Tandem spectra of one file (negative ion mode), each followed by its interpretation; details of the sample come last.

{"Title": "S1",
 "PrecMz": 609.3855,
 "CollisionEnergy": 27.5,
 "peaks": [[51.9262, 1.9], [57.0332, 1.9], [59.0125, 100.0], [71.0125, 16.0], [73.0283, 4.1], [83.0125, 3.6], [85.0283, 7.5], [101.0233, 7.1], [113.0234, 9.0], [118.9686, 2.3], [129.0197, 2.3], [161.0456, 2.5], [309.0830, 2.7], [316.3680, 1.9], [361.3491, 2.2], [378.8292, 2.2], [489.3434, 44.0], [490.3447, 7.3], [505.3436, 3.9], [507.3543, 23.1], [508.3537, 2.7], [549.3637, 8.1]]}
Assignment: Unassigned.

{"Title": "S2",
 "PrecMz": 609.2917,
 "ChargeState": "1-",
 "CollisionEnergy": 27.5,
 "peaks": [[57.0332, 1.3], [59.0126, 3.6], [61.9870, 2.0], [71.0126, 1.7], [78.9579, 5.7], [85.0283, 1.0], [101.0231, 1.1], [113.0233, 1.3], [117.0336, 14.9], [119.0492, 50.3], [120.0528, 1.6], [145.0286, 100.0, "C9H5O2-"], [146.0320, 4.2], [152.9950, 4.7], [163.0393, 39.4, "C9H7O3-"], [164.0421, 1.4], [211.1331, 3.3], [221.1904, 9.2, "C15H25O-"], [241.0120, 3.0], [265.1812, 5.5, "C16H25O3-"], [283.1919, 9.2, "C16H27O4-"], [293.2126, 2.1], [301.2022, 18.0, "C16H29O5-"], [302.2056, 1.7], [397.1339, 1.3], [447.2389, 87.0, "C25H35O7-"], [448.2419, 9.7], [489.2482, 2.9], [609.2844, 17.9]]}
Assignment: C31H45O12-; most likely C31H46O12 as [M-H]-. No structure assigned.

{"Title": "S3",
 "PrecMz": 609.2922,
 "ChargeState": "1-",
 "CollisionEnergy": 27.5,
 "peaks": [[59.0126, 6.5], [61.9870, 12.9], [71.0126, 2.2], [78.9578, 37.5], [85.0282, 1.2], [89.0233, 1.3], [96.9684, 7.1], [101.0230, 1.3], [113.0236, 1.9], [117.0336, 12.6], [119.0492, 42.3], [120.0528, 1.6], [145.0286, 94.4, "C9H5O2-"], [146.0323, 4.2], [152.9950, 43.6], [163.0393, 40.1, "C9H7O3-"], [164.0427, 1.9], [171.0057, 1.2], [195.1383, 5.2, "C12H19O2-"], [211.1335, 3.1], [221.1909, 8.1, "C15H25O-"], [223.0011, 3.6], [223.1339, 4.2, "C13H19O3-"], [241.0116, 16.7], [265.1798, 5.2], [275.2016, 2.4], [283.1918, 9.7, "C16H27O4-"], [293.2126, 21.8, "C18H29O3-"], [294.2158, 2.5], [301.2021, 18.7, "C16H29O5-"], [302.2056, 1.5], [315.0481, 8.3], [333.0593, 1.2], [447.2389, 100.0, "C25H35O7-"], [448.2425, 13.1], [489.2483, 1.4]]}
Assignment: Composition C31H45O12-; not identified further.

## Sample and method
Source given for the study: Sesbania cannabina
Instrument: Q Exactive
Study: Reference metabolome of Sesbania cannabina, several tissues, redundant spectra removed
